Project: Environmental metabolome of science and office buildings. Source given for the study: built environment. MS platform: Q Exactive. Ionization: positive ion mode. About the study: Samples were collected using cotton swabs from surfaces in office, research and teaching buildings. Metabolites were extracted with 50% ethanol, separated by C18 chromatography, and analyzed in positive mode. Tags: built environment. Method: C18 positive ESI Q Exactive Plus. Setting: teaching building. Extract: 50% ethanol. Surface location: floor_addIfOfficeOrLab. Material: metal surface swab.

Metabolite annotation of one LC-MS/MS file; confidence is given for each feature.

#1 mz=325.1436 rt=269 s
{"mz": [91.054, 103.054, 105.070, 107.049, 117.070, 121.065, 131.049, 133.028, 133.065, 137.060, 145.065, 146.036, 147.044, 147.080, 149.060, 153.054, 157.065, 159.080, 161.060, 161.096, 165.054, 173.060, 177.055, 178.062, 179.070, 185.096, 187.075, 191.070, 193.086, 205.085, 219.101, 231.101, 245.081, 271.096, 293.116, 325.143], "intensity": [3, 4, 5, 54, 6, 5, 6, 4, 49, 7, 6, 7, 8, 16, 4, 27, 4, 5, 3, 6, 5, 4, 41, 38, 14, 13, 6, 22, 7, 4, 7, 5, 8, 7, 4, 100], "ion": ["C7H7+", "C8H7+", "C8H9+", "C7H7O+", "C9H9+", "C8H9O+", "C9H7O+", "C8H5O2+", "C9H9O+", "C8H9O2+", "C10H9O+", "C9H6O2+•", "C9H7O2+", "C10H11O+", "C9H9O2+", "C8H9O3+", "C11H9O+", "C11H11O+", "C10H9O2+", "C11H13O+", "C9H9O3+", "C11H9O2+", "C10H9O3+", "C10H10O3+•", "C10H11O3+", "C13H13O+", "C12H11O2+", "C11H11O3+", "C11H13O3+", "C12H13O3+", "C13H15O3+", "C14H15O3+ loss of C6H6O", "C14H13O4+ loss of C6H8", "C16H15O4+ loss of C4H6", "C19H17O3+ loss of CH4O", "C20H21O4+ precursor"]}
Assignment: Composition C20H21O4+; not identified further.

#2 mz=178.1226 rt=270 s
{"mz": [55.018, 57.070, 58.065, 71.085, 73.028, 79.054, 81.070, 88.021, 91.054, 93.070, 95.049, 95.085, 105.070, 107.085, 119.049, 119.085, 121.065, 121.101, 123.044, 123.080, 133.065, 133.101, 134.068, 135.080, 136.052, 136.084, 137.060, 137.096, 147.044, 151.075, 151.111, 161.060, 161.096, 161.132, 164.047, 178.122], "intensity": [3, 1, 2, 1, 1, 1, 1, 1, 3, 1, 1, 1, 7, 1, 10, 4, 1, 1, 1, 1, 18, 2, 1, 11, 1, 1, 1, 1, 16, 7, 1, 8, 1, 1, 1, 100], "ion": ["C3H3O+", "C4H9+", "C3H8N+", "C5H11+", "", "", "C6H9+ loss of C5H7NO", "", "C7H7+ loss of C4H9NO", "C7H9+ loss of C4H7NO", "C6H7O+ loss of C5H9N", "C7H11+ loss of C4H5NO", "C8H9+ loss of C3H7NO", "C8H11+ loss of C3H5NO", "C8H7O+ loss of C3H9N", "C9H11+ loss of C2H5NO", "", "C9H13+ loss of C2H3NO", "", "", "C9H9O+ loss of C2H7N", "C10H13+ loss of CH3NO", "", "C9H11O+ loss of C2H5N", "", "", "", "C9H13O+ loss of C2H3N", "", "", "C10H15O+ loss of HCN", "", "C11H13O+ loss of NH3", "", "", "C11H16NO+ precursor"]}
Assignment: Composition C11H16NO+; not identified further.

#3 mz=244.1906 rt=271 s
{"mz": [55.054, 57.070, 59.049, 67.054, 69.070, 71.049, 71.086, 81.070, 83.085, 85.065, 93.070, 95.085, 97.065, 97.101, 100.076, 107.085, 109.101, 111.080, 114.091, 121.101, 123.080, 123.117, 124.112, 125.096, 138.128, 163.148, 173.132, 180.174, 181.158, 189.112, 190.159, 198.185, 208.169, 226.180, 227.163, 227.183], "intensity": [2, 2, 2, 3, 2, 1, 1, 7, 7, 1, 3, 6, 2, 8, 1, 5, 2, 2, 2, 4, 1, 1, 2, 7, 1, 11, 4, 20, 5, 5, 1, 5, 4, 100, 2, 6], "ion": ["", "", "", "", "", "", "", "C6H9+", "C6H11+", "", "", "C7H11+", "", "C7H13+", "", "C8H11+", "", "", "", "", "", "", "", "C8H13O+", "", "C12H19+ loss of CH7NO3", "", "C12H22N+ loss of CH2O2 + H2O", "C12H21O+ loss of CH5NO2", "", "", "C12H24NO+ loss of CH2O2", "", "C13H24NO2+ loss of H2O", "", ""]}
Assignment: C13H26NO3+; most likely C13H25NO3 as [M+H]+. No structure assigned. Likely class: Fatty Acyls.
Possible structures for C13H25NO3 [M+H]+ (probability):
- 21% 13-amino-13-oxotridecanoic acid, NC(=O)CCCCCCCCCCCC(=O)O (in silico)
- 79% other

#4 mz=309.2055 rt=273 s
{"mz": [59.049, 69.034, 71.049, 81.070, 85.065, 93.070, 95.049, 95.085, 99.044, 99.080, 107.085, 109.065, 119.086, 121.101, 123.080, 125.096, 127.112, 135.080, 137.096, 145.101, 147.080, 149.096, 151.112, 155.106, 163.112, 181.062, 187.112, 193.122, 205.122, 223.133, 273.185, 277.086, 281.117, 291.160, 291.195, 309.204], "intensity": [14, 10, 18, 9, 9, 12, 9, 13, 63, 12, 14, 25, 10, 11, 19, 13, 41, 10, 13, 11, 11, 9, 9, 23, 22, 22, 13, 16, 100, 97, 25, 11, 9, 9, 79, 83], "ion": ["C3H7O+", "C4H5O+", "C4H7O+", "C6H9+", "C5H9O+", "C7H9+", "C6H7O+", "C7H11+", "C5H7O2+", "C6H11O+", "C8H11+", "C7H9O+", "C9H11+", "C9H13+", "C8H11O+", "C8H13O+", "C8H15O+", "C9H11O+", "C9H13O+", "C11H13+", "C10H11O+", "C10H13O+", "C10H15O+", "C9H15O2+", "C11H15O+", "", "", "C12H17O2+", "C13H17O2+", "C13H19O3+ loss of C5H10O", "C18H25O2+ loss of 2 H2O", "", "", "", "C18H27O3+ loss of H2O", "C18H29O4+ precursor"]}
Assignment: Composition C18H29O4+; not identified further.

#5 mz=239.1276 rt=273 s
{"mz": [57.034, 59.049, 60.053, 105.033, 106.037, 117.091, 123.044, 163.075, 164.078], "intensity": [4, 74, 1, 73, 3, 6, 2, 100, 5], "ion": ["C3H5O+", "C3H7O+", "", "C7H5O+", "", "C6H13O2+", "", "C10H11O2+ loss of C3H8O2", ""]}
Assignment: C13H19O4+; most likely C13H18O4 as [M+H]+. No structure assigned.
Possible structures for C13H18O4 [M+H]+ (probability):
- 5% 1-(1-hydroxypropan-2-yloxy)propan-2-yl benzoate, CC(CO)OCC(C)OC(=O)c1ccccc1
- 4% 3-(3-hydroxypropoxy)propyl benzoate, O=C(OCCCOCCCO)c1ccccc1
- 3% 1-(2-hydroxypropoxy)propan-2-yl benzoate, CC(O)COCC(C)OC(=O)c1ccccc1
- 88% other

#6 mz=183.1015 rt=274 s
{"mz": [55.055, 67.054, 69.033, 71.049, 72.937, 81.070, 83.049, 85.028, 85.065, 93.070, 95.049, 95.085, 97.065, 99.044, 105.070, 109.065, 109.101, 113.964, 119.085, 123.044, 123.080, 124.047, 125.060, 131.974, 137.096, 140.047, 141.091, 141.959, 143.034, 147.080, 154.990, 155.070, 155.106, 159.969, 165.091, 183.102], "intensity": [4, 5, 4, 7, 5, 12, 4, 4, 8, 20, 53, 25, 21, 19, 4, 4, 11, 28, 17, 100, 41, 6, 48, 17, 35, 21, 7, 8, 6, 15, 8, 44, 12, 12, 61, 33], "ion": ["C4H7+", "C5H7+", "C4H5O+", "C4H7O+", "", "C6H9+", "C5H7O+", "C4H5O2+ loss of C6H10O", "C5H9O+ loss of C5H6O2", "C7H9+ loss of C3H6O3", "C6H7O+ loss of C4H8O2", "C7H11+ loss of C3H4O3", "C6H9O+ loss of C4H6O2", "C5H7O2+ loss of C5H8O", "C8H9+ loss of C2H6O3", "C7H9O+ loss of C3H6O2", "C8H13+ loss of C2H2O3", "", "C9H11+ loss of CH2O2 + H2O", "C7H7O2+ loss of C3H8O", "C8H11O+ loss of C2H4O2", "", "C7H9O2+ loss of C3H6O", "", "C9H13O+ loss of CH2O2", "C7H8O3+•", "C8H13O2+ loss of C2H2O", "", "", "C10H11O+ loss of 2 H2O", "", "C8H11O3+ loss of C2H4", "C9H15O2+ loss of CO", "", "C10H13O2+ loss of H2O", "C10H15O3+ precursor"]}
Assignment: Composition C10H15O3+; not identified further.

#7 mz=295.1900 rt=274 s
{"mz": [71.049, 81.070, 85.065, 93.070, 95.085, 99.044, 99.080, 105.070, 107.085, 109.065, 109.101, 111.080, 119.086, 121.101, 123.080, 125.060, 125.096, 127.075, 127.112, 133.101, 135.080, 149.096, 151.112, 153.091, 155.107, 159.117, 163.112, 167.107, 173.132, 191.107, 209.117, 209.151, 259.169, 277.180, 277.216, 295.189], "intensity": [27, 22, 15, 24, 33, 27, 23, 20, 35, 21, 22, 16, 19, 28, 22, 29, 32, 27, 40, 24, 50, 16, 18, 23, 22, 16, 19, 22, 16, 22, 100, 15, 23, 32, 23, 47], "ion": ["C4H7O+", "C6H9+", "C5H9O+", "C7H9+", "C7H11+", "C5H7O2+", "C6H11O+", "C8H9+", "C8H11+", "C7H9O+", "C8H13+", "C7H11O+", "C9H11+", "C9H13+", "C8H11O+", "C7H9O2+", "C8H13O+", "C7H11O2+", "C8H15O+", "C10H13+", "C9H11O+", "C10H13O+", "C10H15O+", "C9H13O2+", "C9H15O2+", "C12H15+", "C11H15O+", "C10H15O2+", "C13H17+", "C12H15O2+", "C12H17O3+ loss of C5H10O", "", "C17H23O2+ loss of 2 H2O", "C17H25O3+ loss of H2O", "", "C17H27O4+ precursor"]}
Assignment: C17H27O4+; most likely C17H26O4 as [M+H]+. No structure assigned.

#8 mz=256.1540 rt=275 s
{"mz": [57.070, 59.049, 67.054, 69.070, 71.049, 71.085, 81.070, 83.086, 85.065, 93.070, 95.049, 95.085, 97.065, 99.044, 99.080, 105.033, 107.086, 109.065, 109.101, 111.080, 116.071, 117.091, 121.101, 123.080, 125.096, 133.101, 135.117, 141.091, 163.075, 169.087, 215.037, 219.137, 235.089, 237.147, 237.185, 239.127], "intensity": [11, 56, 10, 11, 14, 10, 23, 8, 9, 12, 12, 23, 11, 14, 16, 30, 15, 11, 14, 11, 23, 13, 11, 14, 14, 9, 10, 8, 100, 8, 11, 11, 16, 11, 11, 9], "ion": ["C4H9+", "C3H7O+", "C5H7+", "C5H9+", "C4H7O+", "C5H11+", "C6H9+", "C6H11+", "C5H9O+", "C7H9+", "C6H7O+", "C7H11+", "C6H9O+", "C5H7O2+", "C6H11O+", "C7H5O+", "C8H11+", "C7H9O+", "C8H13+", "C7H11O+", "", "C6H13O2+", "C9H13+", "C8H11O+", "C8H13O+", "C10H13+", "C10H15+", "C8H13O2+", "C10H11O2+ loss of C3H11NO2", "C9H13O3+ loss of C4H9NO", "", "", "", "", "", "C13H19O4+ loss of NH3"]}
Assignment: Composition C13H22NO4+; not identified further. Likely class: Benzene and substituted derivatives.
